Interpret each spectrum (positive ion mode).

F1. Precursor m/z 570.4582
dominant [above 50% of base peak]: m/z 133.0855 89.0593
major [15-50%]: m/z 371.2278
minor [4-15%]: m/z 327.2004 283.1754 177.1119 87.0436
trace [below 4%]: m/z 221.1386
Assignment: Ion C29H64NO9+, likely [M+NH4]+ of C29H60O9; structure open. Likely class: Organooxygen compounds. Observed at 9.9 min.
Chance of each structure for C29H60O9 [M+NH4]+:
- 26% CCCCCCCCCCCC(C)OCCOCCOCCOCCOCCOCCOCCOCCO
- 14% CCCCCCCCCCCCCOCCOCCOCCOCCOCCOCCOCCOCCO
- 4% CCCCCCCCCCC(CC)OCCOCCOCCOCCOCCOCCOCCOCCO (in silico)
- 3% CCCCCCC(CCCCCC)OCCOCCOCCOCCOCCOCCOCCOCCO (in silico)
- 53% none of these
Assigned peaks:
- m/z 371.2278 C16H35O9+
- m/z 327.2004 C14H31O8+
- m/z 283.1754 C12H27O7+
- m/z 177.1119 C8H17O4+
- m/z 133.0855 C6H13O3+
- m/z 89.0593 C4H9O2+
- m/z 87.0436 C4H7O2+

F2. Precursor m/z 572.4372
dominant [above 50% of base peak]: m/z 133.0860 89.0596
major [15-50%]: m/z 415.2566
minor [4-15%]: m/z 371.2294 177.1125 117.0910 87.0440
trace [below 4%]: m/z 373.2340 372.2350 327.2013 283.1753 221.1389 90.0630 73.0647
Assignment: Ion C28H62NO10+, likely [M+NH4]+ of C28H58O10; structure open. Likely class: Organooxygen compounds. Observed at 10.1 min.
Chance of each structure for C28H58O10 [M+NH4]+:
- 53% CCCCCCCCCCOCCOCCOCCOCCOCCOCCOCCOCCOCCO
- 4% CC(C)CCCCCCCOCCOCCOCCOCCOCCOCCOCCOCCOCCO
- 43% none of these
Assigned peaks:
- m/z 177.1125 C8H17O4+
- m/z 133.0860 C6H13O3+
- m/z 117.0910 C6H13O2+
- m/z 89.0596 C4H9O2+
- m/z 87.0440 C4H7O2+

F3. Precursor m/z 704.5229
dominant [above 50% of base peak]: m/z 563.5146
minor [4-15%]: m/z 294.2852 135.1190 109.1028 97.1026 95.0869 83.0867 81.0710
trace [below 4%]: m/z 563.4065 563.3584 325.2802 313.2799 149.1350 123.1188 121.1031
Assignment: Ion formula C38H75NO8P+; adduct and structure open. Likely class: Glycerophospholipids. Observed at 9.9 min.
Assigned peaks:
- m/z 563.5146 C33H72O4P+

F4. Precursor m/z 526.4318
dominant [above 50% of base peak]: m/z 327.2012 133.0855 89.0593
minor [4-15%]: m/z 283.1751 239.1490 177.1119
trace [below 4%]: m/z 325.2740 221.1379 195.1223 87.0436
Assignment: Ion C27H60NO8+, likely [M+NH4]+ of C27H56O8; structure open. Likely class: Organooxygen compounds. Observed at 9.9 min.
Chance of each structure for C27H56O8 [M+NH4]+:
- 19% CCCCCCCCCCCCCOCCOCCOCCOCCOCCOCCOCCO
- 10% CCCCCCCCCCCC(C)OCCOCCOCCOCCOCCOCCOCCO (in silico)
- 71% none of these
Assigned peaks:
- m/z 327.2012 C14H31O8+
- m/z 283.1751 C12H27O7+
- m/z 239.1490 C10H23O6+

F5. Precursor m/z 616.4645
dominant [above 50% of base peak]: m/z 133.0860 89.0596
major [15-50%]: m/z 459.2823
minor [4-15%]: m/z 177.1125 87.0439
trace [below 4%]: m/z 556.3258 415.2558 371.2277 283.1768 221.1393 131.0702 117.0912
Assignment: Ion C30H66NO11+, likely [M+NH4]+ of C30H62O11; structure open. Likely class: Organooxygen compounds. Observed at 10.1 min.
Chance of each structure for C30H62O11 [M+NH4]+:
- 60% CCCCCCCCCCOCCOCCOCCOCCOCCOCCOCCOCCOCCOCCO
- 40% none of these
Assigned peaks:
- m/z 177.1125 C8H17O4+
- m/z 133.0860 C6H13O3+
- m/z 89.0596 C4H9O2+
- m/z 87.0439 C4H7O2+

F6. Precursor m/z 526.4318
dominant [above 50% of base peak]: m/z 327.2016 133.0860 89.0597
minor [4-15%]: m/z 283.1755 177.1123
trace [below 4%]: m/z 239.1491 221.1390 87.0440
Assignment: Ion C27H60NO8+, likely [M+NH4]+ of C27H56O8; structure open. Likely class: Organooxygen compounds. Observed at 10.4 min.
Chance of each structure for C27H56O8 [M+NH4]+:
- 19% CCCCCCCCCCCCCOCCOCCOCCOCCOCCOCCOCCO
- 10% CCCCCCCCCCCC(C)OCCOCCOCCOCCOCCOCCOCCO (in silico)
- 71% none of these
Assigned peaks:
- m/z 327.2016 C14H31O8+
- m/z 283.1755 C12H27O7+

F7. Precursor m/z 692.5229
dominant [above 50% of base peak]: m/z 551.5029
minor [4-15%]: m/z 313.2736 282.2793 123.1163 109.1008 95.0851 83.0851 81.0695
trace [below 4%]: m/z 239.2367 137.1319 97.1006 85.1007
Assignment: Fragments are those of a phosphatidylethanolamine. Mass fits PE 32:0, C37H74NO8P, as [M+H]+. Sum composition; the individual chains are not resolved. Observed at 10.0 min.
Assigned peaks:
- m/z 551.5029 C35H67O4+
- m/z 313.2736 C19H37O3+
- m/z 282.2793 C18H36NO+
- m/z 123.1163 C9H15+
- m/z 109.1008 C8H13+
- m/z 95.0851 C7H11+
- m/z 83.0851 C6H11+
- m/z 81.0695 C6H9+

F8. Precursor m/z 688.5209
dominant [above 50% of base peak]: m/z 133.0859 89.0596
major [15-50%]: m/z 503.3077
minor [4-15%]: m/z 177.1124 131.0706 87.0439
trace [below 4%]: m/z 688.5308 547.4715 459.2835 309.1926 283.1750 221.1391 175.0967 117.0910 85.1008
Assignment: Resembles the [M+NH4]+ spectrum of Polidocanol (CCCCCCCCCCCCOCCOCCOCCOCCOCCOCCOCCOCCOCCO, m/z 600.4681); the precursor differs by +C4H8O2. Likely C34H70O12, observed as [M+NH4]+. The scaffold is a hypothesis. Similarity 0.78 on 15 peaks. Observed at 10.4 min.
Assigned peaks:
- m/z 503.3077 C22H47O12+
- m/z 283.1750 C12H27O7+
- m/z 221.1391 C10H21O5+
- m/z 177.1124 C8H17O4+
- m/z 175.0967 C8H15O4+
- m/z 133.0859 C6H13O3+
- m/z 131.0706 C6H11O3+
- m/z 117.0910 C6H13O2+
- m/z 89.0596 C4H9O2+
- m/z 87.0439 C4H7O2+
- m/z 85.1008 C6H13+

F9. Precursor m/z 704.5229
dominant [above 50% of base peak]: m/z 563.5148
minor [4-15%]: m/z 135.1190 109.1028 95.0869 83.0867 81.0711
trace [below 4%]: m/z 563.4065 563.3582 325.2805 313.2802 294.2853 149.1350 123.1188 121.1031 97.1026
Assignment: Ion formula C38H75NO8P+; adduct and structure open. Likely class: Glycerophospholipids. Observed at 10.2 min.
Assigned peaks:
- m/z 563.5148 C33H72O4P+

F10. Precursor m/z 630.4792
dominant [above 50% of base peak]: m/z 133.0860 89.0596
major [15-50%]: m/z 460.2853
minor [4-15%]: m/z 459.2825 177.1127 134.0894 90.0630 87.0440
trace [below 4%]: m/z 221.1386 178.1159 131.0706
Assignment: Ion C31H68NO11+, likely [M+NH4]+ of C31H64O11; structure open. Likely class: Organooxygen compounds. Observed at 10.4 min.
Chance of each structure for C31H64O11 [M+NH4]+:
- 25% CCCCCCCCCCCOCCOCCOCCOCCOCCOCCOCCOCCOCCOCCO
- 10% CCCCCC(CCCCC)OCCOCCOCCOCCOCCOCCOCCOCCOCCOCCO
- 3% CCCCCCCCCC(C)OCCOCCOCCOCCOCCOCCOCCOCCOCCOCCO (in silico)
- 62% none of these
Assigned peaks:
- m/z 177.1127 C8H17O4+
- m/z 133.0860 C6H13O3+
- m/z 89.0596 C4H9O2+
- m/z 87.0440 C4H7O2+

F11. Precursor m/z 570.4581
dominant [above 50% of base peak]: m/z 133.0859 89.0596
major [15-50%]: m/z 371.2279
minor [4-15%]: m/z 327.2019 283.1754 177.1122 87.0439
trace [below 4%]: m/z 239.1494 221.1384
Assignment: Ion C29H64NO9+, likely [M+NH4]+ of C29H60O9; structure open. Likely class: Organooxygen compounds. Observed at 10.0 min.
Chance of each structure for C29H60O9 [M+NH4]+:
- 26% CCCCCCCCCCCC(C)OCCOCCOCCOCCOCCOCCOCCOCCO
- 14% CCCCCCCCCCCCCOCCOCCOCCOCCOCCOCCOCCOCCO
- 4% CCCCCCCCCCC(CC)OCCOCCOCCOCCOCCOCCOCCOCCO (in silico)
- 3% CCCCCCC(CCCCCC)OCCOCCOCCOCCOCCOCCOCCOCCO (in silico)
- 53% none of these
Assigned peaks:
- m/z 371.2279 C16H35O9+
- m/z 327.2019 C14H31O8+
- m/z 283.1754 C12H27O7+
- m/z 177.1122 C8H17O4+
- m/z 133.0859 C6H13O3+
- m/z 89.0596 C4H9O2+
- m/z 87.0439 C4H7O2+

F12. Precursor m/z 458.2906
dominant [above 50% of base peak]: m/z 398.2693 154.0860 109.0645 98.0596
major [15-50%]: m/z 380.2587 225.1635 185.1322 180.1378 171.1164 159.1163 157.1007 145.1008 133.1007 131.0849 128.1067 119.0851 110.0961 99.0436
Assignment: Ion formula C27H40NO5+; adduct and structure open. Observed at 10.2 min.
Assigned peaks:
- m/z 398.2693 C25H36NO3+ (loss of C2H4O2)
- m/z 380.2587 C25H34NO2+ (loss of C2H6O3)
- m/z 225.1635 C17H21+
- m/z 185.1322 C14H17+
- m/z 180.1378 C11H18NO+
- m/z 171.1164 C13H15+
- m/z 159.1163 C12H15+
- m/z 157.1007 C12H13+
- m/z 154.0860 C8H12NO2+
- m/z 145.1008 C11H13+
- m/z 133.1007 C10H13+
- m/z 131.0849 C10H11+
- m/z 128.1067 C7H14NO+
- m/z 119.0851 C9H11+
- m/z 110.0961 C7H12N+
- m/z 109.0645 C7H9O+
- m/z 99.0436 C5H7O2+
- m/z 98.0596 C5H8NO+

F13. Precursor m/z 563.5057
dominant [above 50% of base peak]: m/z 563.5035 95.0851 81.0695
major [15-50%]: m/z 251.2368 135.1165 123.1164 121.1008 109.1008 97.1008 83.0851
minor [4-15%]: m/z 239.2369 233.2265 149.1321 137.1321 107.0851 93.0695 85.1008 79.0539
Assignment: Ion C36H67O4+, likely [M+H-H2O]+ of C36H68O5; structure open. Likely class: Glycerolipids. Observed at 10.3 min.
Assigned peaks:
- m/z 563.5035 precursor
- m/z 251.2368 C17H31O+
- m/z 239.2369 C16H31O+
- m/z 233.2265 C17H29+
- m/z 149.1321 C11H17+
- m/z 137.1321 C10H17+
- m/z 135.1165 C10H15+
- m/z 123.1164 C9H15+
- m/z 121.1008 C9H13+
- m/z 109.1008 C8H13+
- m/z 107.0851 C8H11+
- m/z 97.1008 C7H13+
- m/z 95.0851 C7H11+
- m/z 93.0695 C7H9+
- m/z 85.1008 C6H13+
- m/z 83.0851 C6H11+
- m/z 81.0695 C6H9+
- m/z 79.0539 C6H7+

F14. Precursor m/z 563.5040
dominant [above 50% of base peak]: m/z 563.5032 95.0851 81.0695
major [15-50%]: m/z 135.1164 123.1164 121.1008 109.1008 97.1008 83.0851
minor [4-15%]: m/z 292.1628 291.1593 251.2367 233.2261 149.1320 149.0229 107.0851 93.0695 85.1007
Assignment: Ion C36H67O4+, likely [M+H-H2O]+ of C36H68O5; structure open. Likely class: Glycerolipids. Observed at 10.2 min.
Assigned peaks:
- m/z 563.5032 precursor
- m/z 251.2367 C17H31O+
- m/z 233.2261 C17H29+
- m/z 149.1320 C11H17+
- m/z 135.1164 C10H15+
- m/z 123.1164 C9H15+
- m/z 121.1008 C9H13+
- m/z 109.1008 C8H13+
- m/z 107.0851 C8H11+
- m/z 97.1008 C7H13+
- m/z 95.0851 C7H11+
- m/z 93.0695 C7H9+
- m/z 85.1007 C6H13+
- m/z 83.0851 C6H11+
- m/z 81.0695 C6H9+

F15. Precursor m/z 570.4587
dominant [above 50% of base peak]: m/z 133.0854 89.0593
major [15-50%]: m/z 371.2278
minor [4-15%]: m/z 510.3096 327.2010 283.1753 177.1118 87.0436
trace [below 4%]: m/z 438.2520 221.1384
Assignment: Ion C29H64NO9+, likely [M+NH4]+ of C29H60O9; structure open. Likely class: Organooxygen compounds. Observed at 10.1 min.
Chance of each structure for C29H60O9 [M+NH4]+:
- 26% CCCCCCCCCCCC(C)OCCOCCOCCOCCOCCOCCOCCOCCO
- 14% CCCCCCCCCCCCCOCCOCCOCCOCCOCCOCCOCCOCCO
- 4% CCCCCCCCCCC(CC)OCCOCCOCCOCCOCCOCCOCCOCCO (in silico)
- 3% CCCCCCC(CCCCCC)OCCOCCOCCOCCOCCOCCOCCOCCO (in silico)
- 53% none of these
Assigned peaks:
- m/z 371.2278 C16H35O9+
- m/z 327.2010 C14H31O8+
- m/z 283.1753 C12H27O7+
- m/z 177.1118 C8H17O4+
- m/z 133.0854 C6H13O3+
- m/z 89.0593 C4H9O2+
- m/z 87.0436 C4H7O2+

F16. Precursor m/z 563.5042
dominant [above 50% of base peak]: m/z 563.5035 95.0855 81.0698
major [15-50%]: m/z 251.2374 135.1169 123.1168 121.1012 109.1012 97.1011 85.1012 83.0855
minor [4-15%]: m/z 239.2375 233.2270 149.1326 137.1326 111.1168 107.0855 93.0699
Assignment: Ion formula C36H67O4+; adduct and structure open. Likely class: Glycerolipids. Observed at 9.9 min.
Assigned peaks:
- m/z 563.5035 precursor
- m/z 251.2374 C17H31O+
- m/z 239.2375 C16H31O+
- m/z 233.2270 C17H29+
- m/z 149.1326 C11H17+
- m/z 137.1326 C10H17+
- m/z 135.1169 C10H15+
- m/z 123.1168 C9H15+
- m/z 121.1012 C9H13+
- m/z 111.1168 C8H15+
- m/z 109.1012 C8H13+
- m/z 107.0855 C8H11+
- m/z 97.1011 C7H13+
- m/z 95.0855 C7H11+
- m/z 93.0699 C7H9+
- m/z 85.1012 C6H13+
- m/z 83.0855 C6H11+
- m/z 81.0698 C6H9+

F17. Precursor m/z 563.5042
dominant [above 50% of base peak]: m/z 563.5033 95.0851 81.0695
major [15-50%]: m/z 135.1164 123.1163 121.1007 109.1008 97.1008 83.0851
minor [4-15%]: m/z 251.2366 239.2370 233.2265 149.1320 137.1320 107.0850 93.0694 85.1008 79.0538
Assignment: Ion formula C36H67O4+; adduct and structure open. Likely class: Glycerolipids. Observed at 10.2 min.
Assigned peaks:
- m/z 563.5033 precursor
- m/z 251.2366 C17H31O+
- m/z 239.2370 C16H31O+
- m/z 233.2265 C17H29+
- m/z 149.1320 C11H17+
- m/z 137.1320 C10H17+
- m/z 135.1164 C10H15+
- m/z 123.1163 C9H15+
- m/z 121.1007 C9H13+
- m/z 109.1008 C8H13+
- m/z 107.0850 C8H11+
- m/z 97.1008 C7H13+
- m/z 95.0851 C7H11+
- m/z 93.0694 C7H9+
- m/z 85.1008 C6H13+
- m/z 83.0851 C6H11+
- m/z 81.0695 C6H9+
- m/z 79.0538 C6H7+

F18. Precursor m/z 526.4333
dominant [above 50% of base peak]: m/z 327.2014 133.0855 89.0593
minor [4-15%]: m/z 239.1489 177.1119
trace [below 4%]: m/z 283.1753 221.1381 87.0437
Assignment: Ion C27H60NO8+, likely [M+NH4]+ of C27H56O8; structure open. Likely class: Organooxygen compounds. Observed at 10.3 min.
Chance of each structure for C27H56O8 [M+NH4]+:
- 19% CCCCCCCCCCCCCOCCOCCOCCOCCOCCOCCOCCO
- 10% CCCCCCCCCCCC(C)OCCOCCOCCOCCOCCOCCOCCO (in silico)
- 71% none of these
Assigned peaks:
- m/z 327.2014 C14H31O8+
- m/z 239.1489 C10H23O6+

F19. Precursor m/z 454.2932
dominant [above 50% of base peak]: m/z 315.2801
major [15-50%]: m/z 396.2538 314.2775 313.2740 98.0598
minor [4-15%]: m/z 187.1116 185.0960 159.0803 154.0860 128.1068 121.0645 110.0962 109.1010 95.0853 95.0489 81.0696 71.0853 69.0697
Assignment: lysophosphatidylethanolamine; LPE 16:0; C21H44NO7P; [M+H]+. The spectrum gives chain length, not branching or attachment site. Observed at 10.1 min.
Assigned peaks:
- m/z 313.2740 C19H37O3+
- m/z 187.1116 C13H15O+
- m/z 185.0960 C13H13O+
- m/z 159.0803 C11H11O+
- m/z 154.0860 C8H12NO2+
- m/z 128.1068 C7H14NO+
- m/z 121.0645 C8H9O+
- m/z 110.0962 C7H12N+
- m/z 109.1010 C8H13+
- m/z 98.0598 C5H8NO+
- m/z 95.0853 C7H11+
- m/z 95.0489 C6H7O+
- m/z 81.0696 C6H9+
- m/z 71.0853 C5H11+
- m/z 69.0697 C5H9+

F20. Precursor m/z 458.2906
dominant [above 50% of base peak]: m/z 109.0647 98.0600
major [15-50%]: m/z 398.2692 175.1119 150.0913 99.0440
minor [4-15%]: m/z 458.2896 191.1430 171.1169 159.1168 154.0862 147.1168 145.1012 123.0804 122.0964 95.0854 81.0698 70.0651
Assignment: Ion formula C27H40NO5+; adduct and structure open. Observed at 9.9 min.
Assigned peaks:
- m/z 458.2896 precursor
- m/z 398.2692 C25H36NO3+ (loss of C2H4O2)
- m/z 191.1430 C13H19O+
- m/z 175.1119 C12H15O+
- m/z 171.1169 C13H15+
- m/z 159.1168 C12H15+
- m/z 154.0862 C8H12NO2+
- m/z 150.0913 C9H12NO+
- m/z 147.1168 C11H15+
- m/z 145.1012 C11H13+
- m/z 123.0804 C8H11O+
- m/z 122.0964 C8H12N+
- m/z 109.0647 C7H9O+
- m/z 99.0440 C5H7O2+
- m/z 98.0600 C5H8NO+
- m/z 95.0854 C7H11+
- m/z 81.0698 C6H9+
- m/z 70.0651 C4H8N+

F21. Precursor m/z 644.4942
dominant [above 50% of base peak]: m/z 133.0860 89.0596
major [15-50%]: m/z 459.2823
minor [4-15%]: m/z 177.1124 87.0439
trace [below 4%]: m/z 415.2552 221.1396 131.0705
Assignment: Level 3: related to the [M+NH4]+ ion of Polidocanol, CCCCCCCCCCCCOCCOCCOCCOCCOCCOCCOCCOCCOCCO, with +C2H4O (+44.0262 Da). So [M+NH4]+ of C32H66O11. Treat the relationship as a lead only. Observed at 10.3 min.
Assigned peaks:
- m/z 415.2552 C18H39O10+
- m/z 177.1124 C8H17O4+
- m/z 133.0860 C6H13O3+
- m/z 131.0705 C6H11O3+
- m/z 89.0596 C4H9O2+
- m/z 87.0439 C4H7O2+

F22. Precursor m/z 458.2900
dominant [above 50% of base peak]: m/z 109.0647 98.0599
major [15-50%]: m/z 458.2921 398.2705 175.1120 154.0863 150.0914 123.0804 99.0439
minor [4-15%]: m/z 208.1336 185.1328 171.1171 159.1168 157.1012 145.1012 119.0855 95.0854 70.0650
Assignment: Ion formula C27H40NO5+; adduct and structure open. Observed at 10.0 min.
Assigned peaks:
- m/z 458.2921 precursor
- m/z 398.2705 C25H36NO3+ (loss of C2H4O2)
- m/z 208.1336 C12H18NO2+
- m/z 185.1328 C14H17+
- m/z 175.1120 C12H15O+
- m/z 171.1171 C13H15+
- m/z 159.1168 C12H15+
- m/z 157.1012 C12H13+
- m/z 154.0863 C8H12NO2+
- m/z 150.0914 C9H12NO+
- m/z 145.1012 C11H13+
- m/z 123.0804 C8H11O+
- m/z 119.0855 C9H11+
- m/z 109.0647 C7H9O+
- m/z 99.0439 C5H7O2+
- m/z 98.0599 C5H8NO+
- m/z 95.0854 C7H11+
- m/z 70.0650 C4H8N+

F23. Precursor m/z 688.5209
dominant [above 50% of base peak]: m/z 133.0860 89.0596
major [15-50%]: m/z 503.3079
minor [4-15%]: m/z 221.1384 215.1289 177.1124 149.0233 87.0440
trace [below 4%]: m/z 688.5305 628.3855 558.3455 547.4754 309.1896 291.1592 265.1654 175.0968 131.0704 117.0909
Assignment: Ion C34H74NO12+, likely [M+NH4]+ of C34H70O12; structure open. Likely class: Organooxygen compounds. Observed at 10.3 min.
Chance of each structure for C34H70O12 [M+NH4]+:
- 36% CCCCCCCCCCCCOCCOCCOCCOCCOCCOCCOCCOCCOCCOCCOCCO
- 4% CCCCCCCCCCC(C)OCCOCCOCCOCCOCCOCCOCCOCCOCCOCCOCCO (in silico)
- 60% none of these
Assigned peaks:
- m/z 503.3079 C22H47O12+
- m/z 221.1384 C10H21O5+
- m/z 177.1124 C8H17O4+
- m/z 149.0233 C8H5O3+
- m/z 133.0860 C6H13O3+
- m/z 89.0596 C4H9O2+
- m/z 87.0440 C4H7O2+

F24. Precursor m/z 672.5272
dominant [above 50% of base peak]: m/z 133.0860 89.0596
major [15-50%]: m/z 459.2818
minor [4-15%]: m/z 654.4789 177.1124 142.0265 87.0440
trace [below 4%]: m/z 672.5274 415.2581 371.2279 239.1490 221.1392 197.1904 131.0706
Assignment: Ion C34H74NO11+, likely [M+NH4]+ of C34H70O11; structure open. Likely class: Organooxygen compounds. Observed at 10.4 min.
Chance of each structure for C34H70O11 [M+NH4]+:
- 28% CCCCCCCCCCCCCCOCCOCCOCCOCCOCCOCCOCCOCCOCCOCCO
- 5% CCCCCCCCCCCCC(C)OCCOCCOCCOCCOCCOCCOCCOCCOCCOCCO (in silico)
- 67% none of these
Assigned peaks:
- m/z 672.5274 precursor
- m/z 459.2818 C20H43O11+
- m/z 177.1124 C8H17O4+
- m/z 133.0860 C6H13O3+
- m/z 89.0596 C4H9O2+
- m/z 87.0440 C4H7O2+

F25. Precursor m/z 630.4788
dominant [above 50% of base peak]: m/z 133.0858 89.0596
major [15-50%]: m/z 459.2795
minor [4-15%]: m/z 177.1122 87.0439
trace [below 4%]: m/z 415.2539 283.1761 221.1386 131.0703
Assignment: Ion C31H68NO11+, likely [M+NH4]+ of C31H64O11; structure open. Likely class: Organooxygen compounds. Observed at 10.4 min.
Chance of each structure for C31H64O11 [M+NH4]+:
- 13% CCCCCCCCCCCOCCOCCOCCOCCOCCOCCOCCOCCOCCOCCO
- 3% CCCCCCCCCC(C)OCCOCCOCCOCCOCCOCCOCCOCCOCCOCCO (in silico)
- 84% none of these
Assigned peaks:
- m/z 459.2795 C20H43O11+
- m/z 177.1122 C8H17O4+
- m/z 133.0858 C6H13O3+
- m/z 89.0596 C4H9O2+
- m/z 87.0439 C4H7O2+

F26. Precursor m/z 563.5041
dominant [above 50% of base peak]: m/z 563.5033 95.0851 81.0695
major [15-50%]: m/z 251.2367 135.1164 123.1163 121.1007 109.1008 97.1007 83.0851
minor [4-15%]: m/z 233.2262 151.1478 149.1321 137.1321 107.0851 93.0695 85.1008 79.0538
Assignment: Ion formula C36H67O4+; adduct and structure open. Likely class: Glycerolipids. Observed at 10.4 min.
Assigned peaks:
- m/z 563.5033 precursor
- m/z 251.2367 C17H31O+
- m/z 233.2262 C17H29+
- m/z 151.1478 C11H19+
- m/z 149.1321 C11H17+
- m/z 137.1321 C10H17+
- m/z 135.1164 C10H15+
- m/z 123.1163 C9H15+
- m/z 121.1007 C9H13+
- m/z 109.1008 C8H13+
- m/z 107.0851 C8H11+
- m/z 97.1007 C7H13+
- m/z 95.0851 C7H11+
- m/z 93.0695 C7H9+
- m/z 85.1008 C6H13+
- m/z 83.0851 C6H11+
- m/z 81.0695 C6H9+
- m/z 79.0538 C6H7+

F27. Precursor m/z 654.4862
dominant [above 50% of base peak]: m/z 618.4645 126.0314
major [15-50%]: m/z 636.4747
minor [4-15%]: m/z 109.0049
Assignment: Ion C37H69NO6P+, likely [M+H]+ of C37H68NO6P; structure open. Likely class: Prenol lipids. Observed at 10.4 min.
Chance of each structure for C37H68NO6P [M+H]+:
- 14% CC(CCC(O)C(O)C(O)COP(=O)(O)CCN)C1CCC2(C)C1CCC1(C)C2CCC2C3(C)CCCC(C)(C)C3CCC21C (in silico)
- 86% none of these
Assigned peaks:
- m/z 636.4747 C37H67NO5P+ (loss of H2O)
- m/z 618.4645 C37H65NO4P+ (loss of 2 H2O)
- m/z 126.0314 C2H9NO3P+
- m/z 109.0049 C2H6O3P+

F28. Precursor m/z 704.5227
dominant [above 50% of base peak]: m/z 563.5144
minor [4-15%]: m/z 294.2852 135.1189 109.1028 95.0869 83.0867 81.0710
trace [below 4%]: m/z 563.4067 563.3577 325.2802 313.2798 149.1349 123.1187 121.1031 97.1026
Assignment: Ion formula C38H75NO8P+; adduct and structure open. Likely class: Glycerophospholipids. Observed at 10.3 min.
Assigned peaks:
- m/z 563.5144 C33H72O4P+

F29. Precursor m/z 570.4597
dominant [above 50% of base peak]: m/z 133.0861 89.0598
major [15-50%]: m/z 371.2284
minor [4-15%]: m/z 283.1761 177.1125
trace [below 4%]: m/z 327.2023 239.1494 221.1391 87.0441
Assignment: Ion C29H64NO9+, likely [M+NH4]+ of C29H60O9; structure open. Likely class: Organooxygen compounds. Observed at 10.4 min.
Chance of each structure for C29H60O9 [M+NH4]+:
- 26% CCCCCCCCCCCC(C)OCCOCCOCCOCCOCCOCCOCCOCCO
- 14% CCCCCCCCCCCCCOCCOCCOCCOCCOCCOCCOCCOCCO
- 4% CCCCCCCCCCC(CC)OCCOCCOCCOCCOCCOCCOCCOCCO (in silico)
- 3% CCCCCCC(CCCCCC)OCCOCCOCCOCCOCCOCCOCCOCCO (in silico)
- 53% none of these
Assigned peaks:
- m/z 371.2284 C16H35O9+
- m/z 283.1761 C12H27O7+
- m/z 177.1125 C8H17O4+
- m/z 133.0861 C6H13O3+
- m/z 89.0598 C4H9O2+

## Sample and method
Organism or sample type: Burkholderia
Acquired on: Orbitrap ID-X
Run details: medium: M9; extract: butanol; method: Orbitrap ID-X LC-MS/MS
Study: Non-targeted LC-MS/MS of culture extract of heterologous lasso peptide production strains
